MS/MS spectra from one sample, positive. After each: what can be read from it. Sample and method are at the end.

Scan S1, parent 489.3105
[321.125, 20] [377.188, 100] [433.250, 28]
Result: Ion C29H46O4P+, likely [M+H]+ of C29H45O4P; structure open. Estimated probability 0.92. Observed at 39.4 min.
Fragment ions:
- m/z 433.250 C25H38O4P+ loss of C4H8
- m/z 377.188 C21H30O4P+
- m/z 321.125 C17H22O4P+
Possible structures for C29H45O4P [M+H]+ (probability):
- bis(2,4-ditert-butylphenyl) methyl phosphate, COP(=O)(Oc1ccc(C(C)(C)C)cc1C(C)(C)C)Oc1ccc(C(C)(C)C)cc1C(C)(C)C: 0.31
- not listed: 0.69

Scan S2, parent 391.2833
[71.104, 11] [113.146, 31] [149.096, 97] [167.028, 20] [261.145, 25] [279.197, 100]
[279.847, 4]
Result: Ion formula C24H39O4+; adduct and structure open. Estimated probability 0.92. Observed at 40.1 min.
Fragment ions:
- m/z 279.197 C17H27O3+
- m/z 149.096 C10H13O+
Possible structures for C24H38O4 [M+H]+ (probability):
- Bis(2-ethylhexyl) terephthalate, CCCCC(CC)COC(=O)c1ccc(C(=O)OCC(CC)CCCC)cc1: 0.15
- Dioctyl Phthalate, CCCCCCCCOC(=O)c1ccccc1C(=O)OCCCCCCCC: 0.05
- not listed: 0.80

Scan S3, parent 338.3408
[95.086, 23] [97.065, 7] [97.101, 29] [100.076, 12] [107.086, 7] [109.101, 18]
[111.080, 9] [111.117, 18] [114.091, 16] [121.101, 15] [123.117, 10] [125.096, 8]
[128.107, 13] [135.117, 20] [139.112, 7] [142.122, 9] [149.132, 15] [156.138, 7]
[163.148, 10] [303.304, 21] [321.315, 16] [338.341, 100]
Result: Ion C22H44NO+, likely [M+H]+ of C22H43NO; structure open. Likely class: Fatty Acyls. Estimated probability 0.94. Observed at 41.2 min.
Fragment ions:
- m/z 338.341 C22H44NO+ (precursor)
- m/z 321.315 C22H41O+ loss of NH3
- m/z 303.304 C22H39+ loss of H2O + NH3
- m/z 163.148 C12H19+
- m/z 156.138 C9H18NO+
- m/z 149.132 C11H17+
- m/z 142.122 C8H16NO+
- m/z 139.112 C9H15O+
- m/z 135.117 C10H15+
- m/z 128.107 C7H14NO+
- m/z 125.096 C8H13O+
- m/z 123.117 C9H15+
- m/z 121.101 C9H13+
- m/z 114.091 C6H12NO+
- m/z 111.117 C8H15+
- m/z 111.080 C7H11O+
- m/z 109.101 C8H13+
- m/z 107.086 C8H11+
- m/z 100.076 C5H10NO+
- m/z 97.101 C7H13+
- m/z 97.065 C6H9O+
- m/z 95.086 C7H11+

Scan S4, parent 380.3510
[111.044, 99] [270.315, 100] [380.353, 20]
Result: Ion C24H46NO2+, likely [M+H]+ of C24H45NO2; structure open. Estimated probability 0.92. Observed at 41.3 min.
Fragment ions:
- m/z 380.353 C24H46NO2+ (precursor)
- m/z 270.315 C18H40N+
- m/z 111.044 C6H7O2+
Possible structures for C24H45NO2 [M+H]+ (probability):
- CCCCCCCCCCCCCCCCCCNCc1ccc(CO)o1 (in silico): 0.23
- not listed: 0.77

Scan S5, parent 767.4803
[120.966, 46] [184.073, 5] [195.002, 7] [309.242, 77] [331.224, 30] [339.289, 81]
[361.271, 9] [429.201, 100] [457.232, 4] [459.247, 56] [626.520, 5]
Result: Ion C40H73NaO10P+, likely [M+Na]+ of C40H73O10P; structure open. Likely class: Glycerophospholipids. Estimated probability 0.93. Observed at 41.8 min.
Fragment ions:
- m/z 331.224 C19H32NaO3+
- m/z 195.002 C3H9NaO6P+

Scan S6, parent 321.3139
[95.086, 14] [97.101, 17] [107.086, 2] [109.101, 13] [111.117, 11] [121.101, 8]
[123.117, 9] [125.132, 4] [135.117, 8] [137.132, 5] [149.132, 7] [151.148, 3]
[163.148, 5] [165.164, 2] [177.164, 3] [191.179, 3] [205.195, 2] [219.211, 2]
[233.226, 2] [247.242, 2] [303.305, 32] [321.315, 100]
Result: Ion formula C22H41O+; adduct and structure open. Likely class: Fatty Acyls. Estimated probability 1.00. Observed at 43.9 min.
Fragment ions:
- m/z 321.315 C22H41O+ (precursor)
- m/z 303.305 C22H39+ loss of H2O
- m/z 247.242 C18H31+ loss of C4H10O
- m/z 233.226 C17H29+ loss of C5H12O
- m/z 219.211 C16H27+
- m/z 205.195 C15H25+
- m/z 191.179 C14H23+
- m/z 177.164 C13H21+
- m/z 165.164 C12H21+
- m/z 163.148 C12H19+
- m/z 151.148 C11H19+
- m/z 149.132 C11H17+
- m/z 137.132 C10H17+
- m/z 135.117 C10H15+
- m/z 125.132 C9H17+
- m/z 123.117 C9H15+
- m/z 121.101 C9H13+
- m/z 111.117 C8H15+
- m/z 109.101 C8H13+
- m/z 107.086 C8H11+
- m/z 97.101 C7H13+
- m/z 95.086 C7H11+

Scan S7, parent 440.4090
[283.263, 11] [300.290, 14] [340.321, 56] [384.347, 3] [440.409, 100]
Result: Ion C27H54NO3+, likely [M+H]+ of C27H53NO3; structure open. Estimated probability 0.94. Observed at 45.2 min.
Fragment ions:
- m/z 440.409 C27H54NO3+ (precursor)
- m/z 384.347 C23H46NO3+ loss of C4H8
- m/z 340.321 C21H42NO2+
- m/z 300.290 C18H38NO2+
- m/z 283.263 C18H35O2+
Possible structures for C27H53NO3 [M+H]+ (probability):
- CCCCCCCCCCCCCCCC(=O)OCCN1C(C)(C)CC(O)CC1(C)C (in silico): 0.20
- not listed: 0.80

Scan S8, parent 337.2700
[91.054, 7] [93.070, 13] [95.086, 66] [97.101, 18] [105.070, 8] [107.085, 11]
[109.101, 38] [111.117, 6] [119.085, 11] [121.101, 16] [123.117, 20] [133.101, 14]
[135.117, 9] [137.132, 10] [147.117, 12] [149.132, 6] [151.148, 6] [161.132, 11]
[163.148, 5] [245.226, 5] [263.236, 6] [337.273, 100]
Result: Ion formula C21H37O3+; adduct and structure open. Estimated probability 1.00. Observed at 46.0 min.
Fragment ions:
- m/z 337.273 C21H37O3+ (precursor)
- m/z 263.236 C18H31O+ loss of C3H6O2
- m/z 245.226 C18H29+ loss of C3H8O3
- m/z 163.148 C12H19+
- m/z 161.132 C12H17+
- m/z 151.148 C11H19+
- m/z 149.132 C11H17+
- m/z 147.117 C11H15+
- m/z 137.132 C10H17+
- m/z 135.117 C10H15+
- m/z 133.101 C10H13+
- m/z 123.117 C9H15+
- m/z 121.101 C9H13+
- m/z 119.085 C9H11+
- m/z 111.117 C8H15+
- m/z 109.101 C8H13+
- m/z 107.085 C8H11+
- m/z 105.070 C8H9+
- m/z 97.101 C7H13+
- m/z 95.086 C7H11+
- m/z 93.070 C7H9+
- m/z 91.054 C7H7+

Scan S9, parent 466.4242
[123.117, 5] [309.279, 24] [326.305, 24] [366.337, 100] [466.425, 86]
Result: Ion C29H56NO3+, likely [M+H]+ of C29H55NO3; structure open. Likely class: Fatty Acyls. Estimated probability 0.95. Observed at 46.3 min.
Fragment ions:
- m/z 466.425 C29H56NO3+ (precursor)
- m/z 366.337 C23H44NO2+
- m/z 326.305 C20H40NO2+
- m/z 309.279 C20H37O2+
- m/z 123.117 C9H15+
Possible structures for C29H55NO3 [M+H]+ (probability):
- CCCCCCCCC=CCCCCCCCC(=O)OCCN1C(C)(C)CC(O)CC1(C)C (in silico): 0.17
- not listed: 0.83

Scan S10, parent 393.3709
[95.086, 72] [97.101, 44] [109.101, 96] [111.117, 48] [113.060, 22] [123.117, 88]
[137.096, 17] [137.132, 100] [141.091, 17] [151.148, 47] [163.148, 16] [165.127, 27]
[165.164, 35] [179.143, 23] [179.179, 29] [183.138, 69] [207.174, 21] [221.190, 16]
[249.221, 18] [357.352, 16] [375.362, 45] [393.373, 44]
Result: Ion formula probably C26H49O2+. Estimated probability 0.82. Observed at 46.6 min.
Fragment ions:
- m/z 393.373 C26H49O2+ (precursor)
- m/z 375.362 C26H47O+ loss of H2O
- m/z 357.352 C26H45+ loss of 2 H2O
- m/z 249.221 C17H29O+
- m/z 221.190 C15H25O+
- m/z 207.174 C14H23O+
- m/z 183.138 C11H19O2+
- m/z 179.179 C13H23+
- m/z 179.143 C12H19O+
- m/z 165.164 C12H21+
- m/z 165.127 C11H17O+
- m/z 163.148 C12H19+
- m/z 151.148 C11H19+
- m/z 141.091 C8H13O2+
- m/z 137.132 C10H17+
- m/z 137.096 C9H13O+
- m/z 123.117 C9H15+
- m/z 113.060 C6H9O2+
- m/z 111.117 C8H15+
- m/z 109.101 C8H13+
- m/z 97.101 C7H13+
- m/z 95.086 C7H11+

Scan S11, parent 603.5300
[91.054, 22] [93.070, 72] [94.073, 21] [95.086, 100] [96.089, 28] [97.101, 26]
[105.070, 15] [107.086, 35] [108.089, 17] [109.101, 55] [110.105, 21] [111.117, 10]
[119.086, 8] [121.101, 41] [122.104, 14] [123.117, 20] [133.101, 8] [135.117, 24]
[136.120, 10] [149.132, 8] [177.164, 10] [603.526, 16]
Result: The ion is best explained as C39H71O4+. Observed at 48.8 min.
Fragment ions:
- m/z 177.164 C13H21+
- m/z 149.132 C11H17+
- m/z 135.117 C10H15+
- m/z 133.101 C10H13+
- m/z 123.117 C9H15+
- m/z 121.101 C9H13+
- m/z 119.086 C9H11+
- m/z 111.117 C8H15+
- m/z 109.101 C8H13+
- m/z 107.086 C8H11+
- m/z 105.070 C8H9+
- m/z 97.101 C7H13+
- m/z 95.086 C7H11+
- m/z 93.070 C7H9+
- m/z 91.054 C7H7+

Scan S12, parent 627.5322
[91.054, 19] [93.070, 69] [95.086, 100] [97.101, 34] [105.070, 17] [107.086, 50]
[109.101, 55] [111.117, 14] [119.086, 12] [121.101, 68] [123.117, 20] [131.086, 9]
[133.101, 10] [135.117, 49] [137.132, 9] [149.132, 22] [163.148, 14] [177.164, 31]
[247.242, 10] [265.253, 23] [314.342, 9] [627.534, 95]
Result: Ion C41H71O4+, likely [M+H-H2O]+ of C41H72O5; structure open. Likely class: Glycerolipids. Estimated probability 0.99. Observed at 49.3 min.
Fragment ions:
- m/z 627.534 C41H71O4+ (precursor)
- m/z 265.253 C18H33O+
- m/z 247.242 C18H31+
- m/z 177.164 C13H21+
- m/z 163.148 C12H19+
- m/z 149.132 C11H17+
- m/z 137.132 C10H17+
- m/z 135.117 C10H15+
- m/z 133.101 C10H13+
- m/z 131.086 C10H11+
- m/z 123.117 C9H15+
- m/z 121.101 C9H13+
- m/z 119.086 C9H11+
- m/z 111.117 C8H15+
- m/z 109.101 C8H13+
- m/z 107.086 C8H11+
- m/z 105.070 C8H9+
- m/z 97.101 C7H13+
- m/z 95.086 C7H11+
- m/z 93.070 C7H9+
- m/z 91.054 C7H7+

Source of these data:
Source: Homo sapiens
MS platform: LTQ Orbitrap Velos
Preparation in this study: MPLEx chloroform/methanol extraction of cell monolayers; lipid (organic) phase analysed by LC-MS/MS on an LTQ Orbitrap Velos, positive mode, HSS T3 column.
Material: primary human airway epithelial cells
Treatment: mock infection
Method: lipidomics LC-MS/MS positive mode, HSS T3 column, LTQ Orbitrap Velos
Time: 48 h
Title: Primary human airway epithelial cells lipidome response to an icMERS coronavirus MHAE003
